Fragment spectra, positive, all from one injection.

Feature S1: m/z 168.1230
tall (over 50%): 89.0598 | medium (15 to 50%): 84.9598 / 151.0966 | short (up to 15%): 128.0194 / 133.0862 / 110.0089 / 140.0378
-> C6H18NO4+; most likely C6H14O4 as [M+NH4]+. No structure assigned. Likely class: Organooxygen compounds. Estimated probability 0.96. Elutes at 23 s.
Ranked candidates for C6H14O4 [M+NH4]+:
Triethylene glycol, OCCOCCOCCO 0.54
not listed 0.46

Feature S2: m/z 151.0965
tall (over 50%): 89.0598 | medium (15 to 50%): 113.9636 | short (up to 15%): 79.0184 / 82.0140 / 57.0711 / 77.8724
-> C6H15O4+; most likely C6H14O4 as [M+H]+. No structure assigned. Likely class: Organooxygen compounds. Estimated probability 0.98. Elutes at 178 s.
Ranked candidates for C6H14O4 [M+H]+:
Triethylene glycol, OCCOCCOCCO 0.49
not listed 0.51

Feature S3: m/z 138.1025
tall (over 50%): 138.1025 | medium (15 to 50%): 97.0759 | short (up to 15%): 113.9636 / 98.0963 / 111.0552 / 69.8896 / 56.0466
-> Peaks explained: 98.0963 C6H12N+, 97.0759 C5H9N2+. Ion formula C7H12N3+; adduct and structure open. Estimated probability 0.97. Elutes at 489 s.

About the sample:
Source given for the study: environmental samples
Mass spectrometer: Q Exactive
Preparation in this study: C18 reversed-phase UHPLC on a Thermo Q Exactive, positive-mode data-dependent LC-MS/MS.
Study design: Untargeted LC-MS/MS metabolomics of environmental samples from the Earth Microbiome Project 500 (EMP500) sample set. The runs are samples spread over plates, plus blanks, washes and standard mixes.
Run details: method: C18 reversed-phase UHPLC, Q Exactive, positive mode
Project: EMP 500 Metabolomics
